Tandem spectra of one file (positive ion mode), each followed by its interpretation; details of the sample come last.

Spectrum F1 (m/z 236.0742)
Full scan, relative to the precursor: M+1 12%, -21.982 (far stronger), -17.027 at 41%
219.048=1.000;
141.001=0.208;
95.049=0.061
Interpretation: Best structure, with high confidence: Diphenylsulfone, O=S(=O)(c1ccccc1)c1ccccc1 (C12H10O2S, [M+NH4]+). Class: Benzene and substituted derivatives. Elutes at 12.2 min. Energy setting: 30.
Possible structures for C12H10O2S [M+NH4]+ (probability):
- 0.95 Diphenylsulfone, O=S(=O)(c1ccccc1)c1ccccc1
- 0.05 not listed

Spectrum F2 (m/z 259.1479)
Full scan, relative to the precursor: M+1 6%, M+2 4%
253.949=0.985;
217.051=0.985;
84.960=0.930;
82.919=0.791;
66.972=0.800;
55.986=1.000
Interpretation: Not annotated. Elutes at 10.9 min. Energy setting: 30.

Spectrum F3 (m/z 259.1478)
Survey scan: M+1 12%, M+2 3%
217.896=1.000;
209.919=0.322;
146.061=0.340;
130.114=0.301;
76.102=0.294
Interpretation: No confident match or formula. Elutes at 11.1 min. Energy setting: 30.

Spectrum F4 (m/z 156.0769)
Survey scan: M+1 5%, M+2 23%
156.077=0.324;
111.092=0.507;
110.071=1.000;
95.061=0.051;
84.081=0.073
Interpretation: Best structure, with high confidence: histidine, NC(Cc1c[nH]cn1)C(=O)O (C6H9N3O2, [M+H]+). Elutes at 11.0 min. Energy setting: 30.
Possible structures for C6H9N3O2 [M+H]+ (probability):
- 0.91 histidine, NC(Cc1c[nH]cn1)C(=O)O
- 0.09 not listed

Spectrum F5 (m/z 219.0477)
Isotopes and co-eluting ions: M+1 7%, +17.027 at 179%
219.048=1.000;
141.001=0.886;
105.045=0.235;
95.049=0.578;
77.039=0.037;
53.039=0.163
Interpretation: [M+H]+, C12H10O2S, O=S(=O)(c1ccccc1)c1ccccc1, Diphenylsulfone [level 2]. Class: Benzene and substituted derivatives. Elutes at 14.7 min. Energy setting: 30.

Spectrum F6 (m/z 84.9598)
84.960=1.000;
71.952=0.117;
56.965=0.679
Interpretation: No confident match or formula. Elutes at 11.0 min. Energy setting: 30.

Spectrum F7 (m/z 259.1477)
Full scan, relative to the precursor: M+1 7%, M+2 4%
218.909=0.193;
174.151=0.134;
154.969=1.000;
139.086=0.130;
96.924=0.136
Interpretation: Unknown. Elutes at 12.2 min. Energy setting: 30.

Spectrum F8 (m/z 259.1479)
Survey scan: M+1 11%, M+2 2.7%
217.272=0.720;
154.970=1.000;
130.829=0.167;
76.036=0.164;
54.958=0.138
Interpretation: Unknown. Elutes at 12.1 min. Energy setting: 30.

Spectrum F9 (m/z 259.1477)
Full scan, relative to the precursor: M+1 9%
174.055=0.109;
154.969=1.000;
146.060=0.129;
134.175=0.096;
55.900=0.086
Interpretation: Unassigned. Elutes at 12.4 min. Energy setting: 30.

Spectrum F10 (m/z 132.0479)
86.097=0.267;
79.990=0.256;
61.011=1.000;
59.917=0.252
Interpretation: Ion formula C5H10NOS+; adduct and structure open. Elutes at 10.7 min. Energy setting: 30.

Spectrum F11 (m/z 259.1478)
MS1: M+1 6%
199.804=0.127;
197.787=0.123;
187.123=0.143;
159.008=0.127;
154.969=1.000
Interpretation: Not annotated. Elutes at 13.0 min. Energy setting: 30.

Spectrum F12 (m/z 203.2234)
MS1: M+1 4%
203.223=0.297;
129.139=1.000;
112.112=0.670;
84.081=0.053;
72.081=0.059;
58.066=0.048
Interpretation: [M+H]+, C10H26N4, NCCCNCCCCNCCCN, Spermine [level 2]. Belongs to Organic nitrogen compounds / Organonitrogen compounds. Elutes at 12.1 min. Energy setting: 30.

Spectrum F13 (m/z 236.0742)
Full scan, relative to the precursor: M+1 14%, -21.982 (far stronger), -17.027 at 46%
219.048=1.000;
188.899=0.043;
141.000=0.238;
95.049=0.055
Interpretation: Best structure, with high confidence: Diphenylsulfone, O=S(=O)(c1ccccc1)c1ccccc1 (C12H10O2S, [M+NH4]+). Class: Benzene and substituted derivatives. Elutes at 11.6 min. Energy setting: 30.
Possible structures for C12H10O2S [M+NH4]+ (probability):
- 0.95 Diphenylsulfone, O=S(=O)(c1ccccc1)c1ccccc1
- 0.05 not listed

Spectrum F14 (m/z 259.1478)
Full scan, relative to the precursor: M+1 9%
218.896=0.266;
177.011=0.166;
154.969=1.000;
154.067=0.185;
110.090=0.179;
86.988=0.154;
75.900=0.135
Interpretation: Not annotated. Elutes at 12.1 min. Energy setting: 30.

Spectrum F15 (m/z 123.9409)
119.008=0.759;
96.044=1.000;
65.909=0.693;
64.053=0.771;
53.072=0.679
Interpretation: Unknown. Elutes at 13.5 min. Energy setting: 30.

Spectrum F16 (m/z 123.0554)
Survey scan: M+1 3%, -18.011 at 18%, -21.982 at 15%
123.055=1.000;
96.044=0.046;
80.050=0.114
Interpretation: Best structure, with high confidence: Nicotinamide, NC(=O)c1cccnc1 (C6H6N2O, [M+H]+). Class: Pyridines and derivatives. Elutes at 13.2 min. Energy setting: 30.
Possible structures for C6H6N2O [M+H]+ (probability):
- 0.93 Nicotinamide, NC(=O)c1cccnc1
- 0.04 Isonicotinamide, NC(=O)c1ccncc1
- 0.03 not listed

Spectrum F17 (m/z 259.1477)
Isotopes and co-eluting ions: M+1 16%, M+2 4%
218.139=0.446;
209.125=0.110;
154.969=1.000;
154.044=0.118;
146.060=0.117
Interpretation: No confident match or formula. Elutes at 12.3 min. Energy setting: 30.

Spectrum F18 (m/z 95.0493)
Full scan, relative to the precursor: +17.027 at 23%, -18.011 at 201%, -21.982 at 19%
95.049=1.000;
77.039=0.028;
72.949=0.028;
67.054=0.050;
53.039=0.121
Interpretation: Ion formula C6H7O+; adduct and structure open. Possibly formed in the source. Elutes at 12.0 min. Energy setting: 30.

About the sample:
Organism or sample type: Arabidopsis thaliana
MS platform: Thermo Q Exactive HF hybrid Orbitrap
Method: HILIC amide, positive mode
Material: plant tissue
Study: Arabidopsis Nit1 knockout metabolomics
Repository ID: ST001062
